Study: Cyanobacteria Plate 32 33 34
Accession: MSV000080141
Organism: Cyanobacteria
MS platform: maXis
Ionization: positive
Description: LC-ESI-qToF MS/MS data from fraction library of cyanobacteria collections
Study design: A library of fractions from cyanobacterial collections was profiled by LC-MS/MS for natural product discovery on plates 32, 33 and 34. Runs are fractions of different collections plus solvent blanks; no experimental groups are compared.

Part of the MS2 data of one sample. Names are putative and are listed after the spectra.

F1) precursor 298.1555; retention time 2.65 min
{peak 106.0657 / 5 <C7H8N+> | peak 107.0716 / 4 | peak 108.0804 / 3 <C7H10N+> | peak 116.0485 / 5 <C8H6N+> | peak 120.0809 / 3 <C8H10N+> | peak 133.0759 / 20 <C8H9N2+> | peak 134.0800 / 2 | peak 148.0756 / 4 <C9H10NO+> | peak 208.1036 / 1 | peak 222.1156 / 2 | peak 223.1236 / 4 <C15H15N2+ (C2H5NO2 lost)> | peak 224.1248 / 2 | peak 240.1490 / 8 <C15H18N3+ (C2H2O2 lost)> | peak 298.1555 / 100 <C17H20N3O2+ precursor>}
F2) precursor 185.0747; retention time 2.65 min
{peak 98.0056 / 14 <C4H4NS+ (C4H9NO lost)> | peak 99.0147 / 11 | peak 112.0202 / 5 | peak 123.9919 / 3 | peak 125.0291 / 12 <C6H7NS+•> | peak 140.0530 / 100 <C7H10NS+ (CH3NO lost)> | peak 141.0554 / 14 | peak 142.0487 / 5 | peak 144.9879 / 4 | peak 150.9500 / 4 | peak 153.9583 / 3 | peak 157.0794 / 18 <C7H13N2S+ (CO lost)> | peak 158.0813 / 3 | peak 185.0728 / 10 <C8H13N2OS+ precursor>}
F3) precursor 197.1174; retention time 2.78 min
{peak 105.0697 / 19 <C8H9+ (C3H8O3 lost)> | peak 107.0848 / 21 <C8H11+ (C3H6O3 lost)> | peak 119.0855 / 6 <C9H11+ (C2H6O3 lost)> | peak 123.0415 / 6 | peak 128.0615 / 5 | peak 131.0852 / 6 <C10H11+ (CH6O3 lost)> | peak 133.1009 / 35 <C10H13+ (CH2O2 + H2O lost)> | peak 135.0808 / 5 <C9H11O+ (C2H6O2 lost)> | peak 135.1167 / 38 <C10H15+ (CH2O3 lost)> | peak 151.1118 / 11 <C10H15O+ (CH2O2 lost)> | peak 161.0962 / 29 <C11H13O+ (2 H2O lost)> | peak 179.1070 / 100 <C11H15O2+ (H2O lost)> | peak 180.1103 / 14 | peak 197.1176 / 92 <C11H17O3+ precursor>}
F4) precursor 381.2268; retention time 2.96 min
{peak 107.0859 / 14 <C8H11+> | peak 145.1016 / 22 <C11H13+> | peak 168.0778 / 18 <C9H12O3+•> | peak 169.0864 / 32 <C9H13O3+> | peak 173.0965 / 14 <C12H13O+> | peak 205.1216 / 25 <C13H17O2+> | peak 233.1164 / 15 <C14H17O3+> | peak 299.1646 / 17 <C19H23O3+ (C2H10O3 lost)> | peak 313.1804 / 15 <C20H25O3+ (CH8O3 lost)> | peak 331.1905 / 100 <C20H27O4+ (CH6O2 lost)> | peak 332.1927 / 25 | peak 363.2167 / 78 <C21H31O5+ (H2O lost)> | peak 364.2216 / 26 | peak 381.2271 / 40 <C21H33O6+ precursor>}
F5) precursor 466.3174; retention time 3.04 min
{peak 157.1011 / 6 <C12H13+> | peak 158.0807 / 7 <C7H12NO3+> | peak 199.1482 / 9 <C15H19+> | peak 209.1326 / 12 <C16H17+> | peak 213.1642 / 10 <C16H21+> | peak 227.1425 / 10 <C16H19O+> | peak 319.2420 / 11 <C24H31+> | peak 337.2528 / 26 <C24H33O+> | peak 338.2554 / 7 | peak 412.2855 / 100 <C26H38NO3+ (3 H2O lost)> | peak 413.2883 / 24 | peak 430.2957 / 44 <C26H40NO4+ (2 H2O lost)> | peak 431.2990 / 12 | peak 448.3043 / 10 <C26H42NO5+ (H2O lost)>}
F6) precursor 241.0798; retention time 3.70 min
{peak 91.0555 / 2 | peak 106.0648 / 2 <C7H8N+> | peak 107.0684 / 2 | peak 124.0229 / 4 | peak 132.0656 / 2 | peak 136.0217 / 3 <C7H6NS+> | peak 149.0170 / 8 <C7H5N2S+ (C7H8 lost)> | peak 150.0226 / 4 | peak 180.9840 / 3 | peak 199.0457 / 2 <C12H9NS+•> | peak 207.0919 / 1 <C14H11N2+ (H2S lost)> | peak 225.0477 / 11 <C13H9N2S+ (CH4 lost)> | peak 226.0549 / 8 <C13H10N2S+•> | peak 241.0801 / 100 <C14H13N2S+ precursor>}
F7) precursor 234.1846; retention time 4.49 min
{peak 104.0520 / 3 | peak 105.0327 / 37 <C7H5O+> | peak 106.0368 / 5 | peak 178.1217 / 10 <C11H16NO+ (C4H8 lost)> | peak 234.1853 / 100 <C15H24NO+ precursor>}
F8) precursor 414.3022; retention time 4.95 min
{peak 105.0695 / 9 <C8H9+> | peak 115.0556 / 15 | peak 117.0702 / 38 <C9H9+> | peak 129.0700 / 10 <C10H9+> | peak 131.0859 / 35 <C10H11+> | peak 143.0865 / 13 <C11H11+> | peak 145.1012 / 15 <C11H13+> | peak 229.1599 / 9 <C16H21O+> | peak 293.2265 / 22 <C22H29+> | peak 311.2381 / 25 <C22H31O+> | peak 321.2248 / 17 | peak 339.2335 / 13 <C23H31O2+ (C3H9NO lost)> | peak 398.3053 / 17 | peak 414.3013 / 100 <C26H40NO3+ precursor>}
F9) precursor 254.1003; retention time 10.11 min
{peak 172.0966 / 100 <C8H14NO3+ (C2H3NaO2 lost)> | peak 173.1001 / 11 | peak 186.1129 / 10 <C9H16NO3+ (CHNaO2 lost)> | peak 194.0794 / 7 <C8H13NNaO3+ (C2H4O2 lost)> | peak 239.0932 / 5 | peak 254.1005 / 30 <C10H17NNaO5+ precursor>}
F10) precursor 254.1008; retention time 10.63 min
{peak 101.0567 / 5 | peak 172.0970 / 100 <C8H14NO3+ (C2H3NaO2 lost)> | peak 173.1001 / 11 | peak 186.1106 / 5 | peak 187.1149 / 3 | peak 194.0786 / 10 <C8H13NNaO3+ (C2H4O2 lost)> | peak 208.0798 / 5 | peak 252.1435 / 3 | peak 254.1009 / 23 <C10H17NNaO5+ precursor>}
F11) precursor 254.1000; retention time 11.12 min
{peak 172.0548 / 3 | peak 172.0969 / 100 <C8H14NO3+ (C2H3NaO2 lost)> | peak 173.1000 / 17 | peak 184.8887 / 4 | peak 186.1117 / 5 <C9H16NO3+ (CHNaO2 lost)> | peak 194.0784 / 8 <C8H13NNaO3+ (C2H4O2 lost)> | peak 238.0906 / 4 | peak 254.0992 / 42 <C10H17NNaO5+ precursor>}
F12) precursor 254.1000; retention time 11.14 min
{peak 112.0764 / 7 <C6H10NO+> | peak 172.0971 / 100 <C8H14NO3+ (C2H3NaO2 lost)> | peak 173.0984 / 13 | peak 174.1022 / 5 | peak 184.8823 / 4 | peak 186.1119 / 5 <C9H16NO3+ (CHNaO2 lost)> | peak 194.0776 / 10 <C8H13NNaO3+ (C2H4O2 lost)> | peak 252.1273 / 3 | peak 254.1003 / 25 <C10H17NNaO5+ precursor>}
F13) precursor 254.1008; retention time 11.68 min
{peak 158.0866 / 2 | peak 171.9961 / 3 | peak 172.0970 / 100 <C8H14NO3+ (C2H3NaO2 lost)> | peak 173.0996 / 11 | peak 186.1136 / 9 <C9H16NO3+ (CHNaO2 lost)> | peak 194.0796 / 11 <C8H13NNaO3+ (C2H4O2 lost)> | peak 195.0852 / 2 | peak 238.0911 / 2 | peak 254.1010 / 37 <C10H17NNaO5+ precursor>}

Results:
F1 (298.1555): Ion C17H20N3O2+, likely [M+H]+ of C17H19N3O2; structure open.
F2 (185.0747): Ion C8H13N2OS+, likely [M+H]+ of C8H12N2OS; structure open.
F3 (197.1174): [M+H]+ of Loliolide (C11H16O3); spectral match. CC1(C)CC(O)CC2(C)OC(=O)C=C12. Compound class: Benzofurans.
F4 (381.2268): Ion C21H33O6+, likely [M+H]+ of C21H32O6; structure open. Estimated probability 0.92.
F5 (466.3174): Level 2: glycocholic acid | C26H43NO6 | [M+H]+ | C(CC(O)=NCC(=O)O)C(C)C1CCC2C3C(O)CC4CC(O)CCC4(C)C3CC(O)C12C. Belongs to Lipids and lipid-like molecules / Steroids and steroid derivatives.
F6 (241.0798): Ion C14H13N2S+, likely [M+H]+ of C14H12N2S; structure open. Likely class: Benzothiazoles. Estimated probability 0.97.
Possible structures for C14H12N2S [M+H]+ (probability): N-(4-methylphenyl)-1,3-benzothiazol-2-amine, Cc1ccc(Nc2nc3ccccc3s2)cc1 0.35 | other 0.65
F7 (234.1846): Ion C15H24NO+, likely [M+H]+ of C15H23NO; structure open. Likely class: Benzene and substituted derivatives. Estimated probability 0.97.
Possible structures for C15H23NO [M+H]+ (probability): N,N-dibutylbenzamide, CCCCN(CCCC)C(=O)c1ccccc1 0.22 | other 0.78
F8 (414.3022): The ion is C26H40NO3+.
F9 (254.1003): Ion C10H17NNaO5+, likely [M+Na]+ of C10H17NO5; structure open. Likely class: Carboxylic acids and derivatives. Estimated probability 0.91.
Possible structures for C10H17NO5 [M+Na]+ (probability): 2-[acetyl(2-acetyloxyethyl)amino]ethyl acetate, CC(=O)OCCN(CCOC(C)=O)C(C)=O 0.42 | (2-acetamido-3-acetyloxybutyl) acetate, CC(=O)NC(COC(C)=O)C(C)OC(C)=O 0.04 | CC(=O)OCC(COC(C)=O)N(C)C(C)=O (in silico) 0.03 | other 0.51
F10 (254.1008): Ion C10H17NNaO5+, likely [M+Na]+ of C10H17NO5; structure open. Likely class: Carboxylic acids and derivatives. Estimated probability 0.90.
Possible structures for C10H17NO5 [M+Na]+ (probability): 2-[acetyl(2-acetyloxyethyl)amino]ethyl acetate, CC(=O)OCCN(CCOC(C)=O)C(C)=O 0.42 | (2-acetamido-3-acetyloxybutyl) acetate, CC(=O)NC(COC(C)=O)C(C)OC(C)=O 0.04 | CC(=O)OCC(COC(C)=O)N(C)C(C)=O (in silico) 0.03 | other 0.51
F11 (254.1000): Ion C10H17NNaO5+, likely [M+Na]+ of C10H17NO5; structure open. Likely class: Carboxylic acids and derivatives. Estimated probability 0.91.
Possible structures for C10H17NO5 [M+Na]+ (probability): 2-[acetyl(2-acetyloxyethyl)amino]ethyl acetate, CC(=O)OCCN(CCOC(C)=O)C(C)=O 0.42 | (2-acetamido-3-acetyloxybutyl) acetate, CC(=O)NC(COC(C)=O)C(C)OC(C)=O 0.04 | CC(=O)OCC(COC(C)=O)N(C)C(C)=O (in silico) 0.03 | other 0.51
F12 (254.1000): Ion C10H17NNaO5+, likely [M+Na]+ of C10H17NO5; structure open. Likely class: Carboxylic acids and derivatives. Estimated probability 0.91.
Possible structures for C10H17NO5 [M+Na]+ (probability): 2-[acetyl(2-acetyloxyethyl)amino]ethyl acetate, CC(=O)OCCN(CCOC(C)=O)C(C)=O 0.42 | (2-acetamido-3-acetyloxybutyl) acetate, CC(=O)NC(COC(C)=O)C(C)OC(C)=O 0.04 | CC(=O)OCC(COC(C)=O)N(C)C(C)=O (in silico) 0.03 | other 0.51
F13 (254.1008): Ion C10H17NNaO5+, likely [M+Na]+ of C10H17NO5; structure open. Likely class: Carboxylic acids and derivatives. Estimated probability 0.91.
Possible structures for C10H17NO5 [M+Na]+ (probability): 2-[acetyl(2-acetyloxyethyl)amino]ethyl acetate, CC(=O)OCCN(CCOC(C)=O)C(C)=O 0.42 | (2-acetamido-3-acetyloxybutyl) acetate, CC(=O)NC(COC(C)=O)C(C)OC(C)=O 0.04 | CC(=O)OCC(COC(C)=O)N(C)C(C)=O (in silico) 0.03 | other 0.51
